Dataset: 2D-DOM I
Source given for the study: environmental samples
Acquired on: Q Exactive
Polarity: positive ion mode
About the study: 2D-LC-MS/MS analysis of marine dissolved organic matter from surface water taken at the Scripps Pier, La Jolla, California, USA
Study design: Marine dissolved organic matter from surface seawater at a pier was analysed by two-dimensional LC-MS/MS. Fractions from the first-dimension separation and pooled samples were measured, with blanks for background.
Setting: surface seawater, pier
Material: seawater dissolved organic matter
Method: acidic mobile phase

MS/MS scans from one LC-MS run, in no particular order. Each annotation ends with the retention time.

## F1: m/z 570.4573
picco 85.102: 175 <C6H13+> | picco 89.060: 1000 <C4H9O2+> | picco 111.117: 51 <C8H15+> | picco 117.091: 73 <C6H13O2+> | picco 120.907: 44 | picco 123.118: 50 | picco 133.086: 609 <C6H13O3+> | picco 177.112: 150 <C8H17O4+> | picco 190.179: 55 | picco 227.201: 149 <C14H27O2+> | picco 237.078: 61 | picco 371.227: 67 <C16H35O9+> | picco 405.158: 52 | picco 460.460: 52 | picco 553.430: 95
What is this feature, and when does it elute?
Likely formula C29H60O9 ([M+NH4]+, ion C29H64NO9+). Elutes at 665 s.
Chance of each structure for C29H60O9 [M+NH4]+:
26% CCCCCCCCCCCC(C)OCCOCCOCCOCCOCCOCCOCCOCCO
14% CCCCCCCCCCCCCOCCOCCOCCOCCOCCOCCOCCOCCO
4% CCCCCCCCCCC(CC)OCCOCCOCCOCCOCCOCCOCCOCCO (in silico)
3% CCCCCCC(CCCCCC)OCCOCCOCCOCCOCCOCCOCCOCCO (in silico)
53% none of these

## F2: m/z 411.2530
picco 91.055: 532 <C7H7+> | picco 105.070: 208 <C8H9+> | picco 107.050: 71 <C7H7O+> | picco 117.070: 285 <C9H9+> | picco 119.086: 61 <C9H11+> | picco 131.086: 962 <C10H11+> | picco 133.101: 84 <C10H13+> | picco 135.081: 443 <C9H11O+> | picco 143.086: 85 <C11H11+> | picco 171.117: 111 <C13H15+> | picco 173.133: 799 <C13H17+> | picco 181.102: 71 <C14H13+> | picco 185.133: 104 <C14H17+> | picco 193.101: 127 <C15H13+> | picco 207.081: 53 <C15H11O+> | picco 221.133: 80 <C17H17+> | picco 231.117: 103 | picco 263.179: 1000 <C20H23+> | picco 273.163: 131
Annotation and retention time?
Likely formula C26H34O4 ([M+H]+, ion C26H35O4+). Elutes at 670 s.

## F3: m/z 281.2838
picco 83.086: 95 <C6H11+> | picco 95.086: 85 <C7H11+> | picco 97.102: 360 <C7H13+> | picco 109.101: 121 <C8H13+> | picco 123.118: 83 <C9H15+> | picco 125.133: 142 <C9H17+> | picco 127.112: 94 <C8H15O+> | picco 141.127: 148 <C9H17O+> | picco 165.164: 109 <C12H21+> | picco 183.175: 56 <C12H23O+ (loss of C7H14)> | picco 197.134: 55 | picco 240.269: 167 | picco 281.284: 1000 <C19H37O+ precursor>
Annotation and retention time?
Ion formula C19H37O+; adduct and structure open. Elutes at 715 s.

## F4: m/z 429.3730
picco 81.071: 46 <C6H9+> | picco 95.086: 58 <C7H11+> | picco 149.096: 106 <C10H13O+> | picco 163.112: 253 <C11H15O+> | picco 165.091: 1000 <C10H13O2+> | picco 175.112: 56 <C12H15O+> | picco 177.091: 98 <C11H13O2+> | picco 191.107: 117 <C12H15O2+> | picco 205.123: 122 <C13H17O2+> | picco 219.138: 69 <C14H19O2+> | picco 429.373: 345 <C29H49O2+ precursor>
Annotation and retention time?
Ion formula C29H49O2+; adduct and structure open. Elutes at 767 s.

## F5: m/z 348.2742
picco 78.014: 42 | picco 81.071: 105 <C6H9+> | picco 89.024: 1000 <C3H5O3+> | picco 95.086: 85 <C7H11+> | picco 145.086: 652 <C7H13O3+> | picco 215.165: 124 <C12H23O3+> | picco 288.350: 49 | picco 303.225: 41 | picco 307.209: 191
Which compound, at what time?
Likely formula C18H34O5 ([M+NH4]+, ion C18H38NO5+). Elutes at 649 s.

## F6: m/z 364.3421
picco 85.102: 159 <C6H13+> | picco 89.060: 1000 | picco 99.117: 46 <C7H15+> | picco 107.071: 71 <C4H11O3+> | picco 133.086: 270 | picco 149.023: 612 | picco 150.027: 354 | picco 151.097: 730 <C6H15O4+> | picco 347.315: 188
What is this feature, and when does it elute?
Likely formula C20H42O4 ([M+NH4]+, ion C20H46NO4+). Class: Organooxygen compounds. Elutes at 682 s.
Chance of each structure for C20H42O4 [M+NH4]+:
30% 2-[2-(2-tetradecoxyethoxy)ethoxy]ethanol, CCCCCCCCCCCCCCOCCOCCOCCO
70% none of these

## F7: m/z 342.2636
picco 109.101: 69 <C8H13+> | picco 139.075: 54 <C8H11O2+> | picco 149.133: 54 <C11H17+> | picco 151.148: 44 <C11H19+> | picco 156.175: 51 <C10H22N+> | picco 170.191: 57 <C11H24N+> | picco 195.138: 1000 <C12H19O2+> | picco 255.159: 618 <C14H23O4+ (loss of C5H13N)> | picco 301.141: 64 | picco 325.238: 106 <C19H33O4+ (loss of NH3)>
What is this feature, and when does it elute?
Ion formula C19H36NO4+; adduct and structure open. Elutes at 644 s.

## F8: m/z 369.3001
picco 99.045: 429 <C5H7O2+> | picco 127.039: 1000 <C6H7O3+> | picco 145.050: 260 <C6H9O4+>
Identity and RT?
Likely formula C22H40O4 ([M+H]+, ion C22H41O4+). Class: Fatty Acyls. Elutes at 716 s.

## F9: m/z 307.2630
picco 81.071: 268 <C6H9+> | picco 85.102: 184 <C6H13+> | picco 89.060: 185 | picco 93.071: 227 <C7H9+> | picco 95.086: 348 <C7H11+> | picco 107.071: 298 | picco 107.086: 302 <C8H11+> | picco 109.102: 402 <C8H13+> | picco 121.101: 296 <C9H13+> | picco 123.117: 450 <C9H15+> | picco 133.101: 179 <C10H13+> | picco 135.117: 319 <C10H15+> | picco 137.133: 210 <C10H17+> | picco 147.117: 270 <C11H15+> | picco 149.133: 324 <C11H17+> | picco 153.127: 310 <C10H17O+> | picco 161.133: 186 <C12H17+> | picco 203.180: 359 <C15H23+> | picco 217.194: 216 | picco 271.242: 680 <C20H31+ (loss of 2 H2O)> | picco 289.253: 1000 <C20H33O+ (loss of H2O)> | picco 307.263: 567 <C20H35O2+ precursor>
Which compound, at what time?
Likely formula C20H34O2 ([M+H]+, ion C20H35O2+). Elutes at 659 s.

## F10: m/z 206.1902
picco 94.066: 1000 <C6H8N+> | picco 116.053: 58 | picco 149.023: 45 | picco 150.027: 117 | picco 206.191: 412 <C14H24N+ precursor>
What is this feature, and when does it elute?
Likely formula C14H23N ([M+H]+, ion C14H24N+). Elutes at 643 s.

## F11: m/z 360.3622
picco 91.055: 366 <C7H7+> | picco 163.075: 18 | picco 268.300: 245 <C18H38N+ (loss of C7H8)> | picco 360.362: 1000 <C25H46N+ precursor>
What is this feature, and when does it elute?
[M]+ of C25H46N: Cetalkonium, CCCCCCCCCCCCCCCC[N+](C)(C)Cc1ccccc1, or an isomer much like it. Class: Benzene and substituted derivatives. Elutes at 697 s.
Chance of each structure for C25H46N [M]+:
96% Cetalkonium, CCCCCCCCCCCCCCCC[N+](C)(C)Cc1ccccc1
4% none of these

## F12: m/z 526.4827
picco 88.076: 111 <C4H10NO+> | picco 106.087: 86 <C4H12NO2+> | picco 227.201: 92 <C14H27O2+> | picco 270.243: 1000 <C16H32NO2+> | picco 283.263: 44 <C18H35O2+> | picco 298.274: 154 <C18H36NO2+> | picco 326.306: 546 <C20H40NO2+> | picco 344.316: 51 <C20H42NO3+>
What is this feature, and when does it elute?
Ion formula C32H64NO4+; adduct and structure open. Class: Fatty Acyls. Elutes at 779 s.

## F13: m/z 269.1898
picco 171.081: 600 <C12H11O+ (loss of C7H14)> | picco 213.127: 1000 <C15H17O+ (loss of C4H8)> | picco 226.136: 66 | picco 227.143: 662 <C16H19O+ (loss of C3H6)> | picco 269.190: 707 <C19H25O+ precursor>
Annotation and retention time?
Ion formula C19H25O+; adduct and structure open. Elutes at 648 s.

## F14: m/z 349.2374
picco 85.102: 106 <C6H13+> | picco 149.023: 1000 <C8H5O3+>
What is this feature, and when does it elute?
Likely formula C21H32O4 ([M+H]+, ion C21H33O4+). Class: Benzene and substituted derivatives. Elutes at 678 s.
Chance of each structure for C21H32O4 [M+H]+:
12% 2-tridecoxycarbonylbenzoic acid, CCCCCCCCCCCCCOC(=O)c1ccccc1C(=O)O
3% 2-O-decan-2-yl 1-O-propyl benzene-1,2-dicarboxylate, CCCCCCCCC(C)OC(=O)c1ccccc1C(=O)OCCC
85% none of these

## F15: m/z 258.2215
picco 106.066: 1000 <C7H8N+> | picco 148.112: 453 <C10H14N+> | picco 258.222: 67 <C18H28N+ precursor>
Annotation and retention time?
Likely formula C18H27N ([M+H]+, ion C18H28N+). Elutes at 696 s.

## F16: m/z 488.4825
picco 219.174: 1000 <C15H23O+> | picco 270.316: 158 <C18H40N+> | picco 488.482: 105 <C33H62NO+ precursor>
Identity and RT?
Ion formula C33H62NO+; adduct and structure open. Class: Benzene and substituted derivatives. Elutes at 648 s.
Chance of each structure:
11% CCCCCCCCCCCCCCCC[N+](C)(C)Cc1cc(C(C)(C)C)c(O)c(C(C)(C)C)c1 as [M]+
4% 2,4-ditert-butyl-6-[(octadecylamino)methyl]phenol, CCCCCCCCCCCCCCCCCCNCc1cc(C(C)(C)C)cc(C(C)(C)C)c1O as [M+H]+
85% none of these

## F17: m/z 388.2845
picco 79.055: 51 <C6H7+> | picco 81.071: 148 <C6H9+> | picco 85.066: 35 <C5H9O+> | picco 91.054: 86 <C7H7+> | picco 93.070: 245 <C7H9+> | picco 94.066: 62 <C6H8N+> | picco 95.086: 133 <C7H11+> | picco 105.070: 101 <C8H9+> | picco 107.086: 175 <C8H11+> | picco 108.081: 67 <C7H10N+> | picco 109.101: 57 <C8H13+> | picco 121.101: 73 <C9H13+> | picco 123.117: 49 <C9H15+> | picco 124.076: 64 <C7H10NO+> | picco 133.101: 71 <C10H13+> | picco 138.091: 102 <C8H12NO+> | picco 147.117: 45 <C11H15+> | picco 149.133: 75 <C11H17+> | picco 159.117: 50 <C12H15+> | picco 161.133: 40 <C12H17+> | picco 330.242: 47 <C21H32NO2+ (loss of C3H6O)> | picco 388.284: 1000 <C24H38NO3+ precursor>
Annotation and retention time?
Ion formula C24H38NO3+; adduct and structure open. Elutes at 704 s.

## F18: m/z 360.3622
picco 91.055: 433 <C7H7+> | picco 268.300: 260 <C18H38N+ (loss of C7H8)> | picco 360.363: 1000 <C25H46N+ precursor>
What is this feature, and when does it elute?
Ion formula C25H46N+; adduct and structure open. Class: Benzene and substituted derivatives. Elutes at 784 s.

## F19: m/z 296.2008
picco 93.058: 47 <C6H7N+•> | picco 97.102: 22 <C7H13+> | picco 119.086: 18 <C9H11+> | picco 147.081: 46 <C10H11O+> | picco 184.076: 148 <C12H10NO+> | picco 195.139: 19 | picco 200.108: 78 <C13H14NO+ (loss of C7H12)> | picco 203.143: 23 <C14H19O+ (loss of C6H7N)> | picco 212.143: 18 | picco 224.107: 29 <C15H14NO+ (loss of C5H12)> | picco 225.115: 178 <C15H15NO+•> | picco 226.123: 258 <C15H16NO+ (loss of C5H10)> | picco 240.137: 91 | picco 256.092: 33 | picco 263.166: 47 | picco 296.201: 1000 <C20H26NO+ precursor>
Which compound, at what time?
Precursor ion composition C20H26NO+; no structure assigned. Elutes at 673 s.

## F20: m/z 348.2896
picco 95.086: 43 <C7H11+> | picco 109.102: 148 <C8H13+> | picco 123.117: 151 <C9H15+> | picco 133.101: 89 <C10H13+> | picco 147.117: 64 <C11H15+> | picco 149.133: 61 <C11H17+> | picco 179.107: 124 <C11H15O2+> | picco 193.123: 63 <C12H17O2+> | picco 201.164: 91 <C15H21+> | picco 257.226: 434 <C19H29+ (loss of C3H9NO2)> | picco 285.222: 121 <C20H29O+ (loss of C2H9NO)> | picco 303.232: 1000 <C20H31O2+ (loss of C2H7N)> | picco 307.208: 44
Identity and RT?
Ion formula C22H38NO2+; adduct and structure open. Class: Prenol lipids. Elutes at 660 s.

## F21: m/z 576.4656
picco 77.006: 47 <C2H5OS+> | picco 85.102: 144 <C6H13+> | picco 97.102: 108 <C7H13+> | picco 105.001: 1000 <C3H5O2S+> | picco 111.117: 80 <C8H15+> | picco 123.011: 73 <C3H7O3S+> | picco 273.188: 68 | picco 291.199: 52 | picco 345.210: 138 | picco 531.408: 99 <C30H59O5S+ (loss of C2H7N)>
Annotation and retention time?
Likely formula C32H62O5S ([M+NH4]+, ion C32H66NO5S+). Elutes at 676 s.
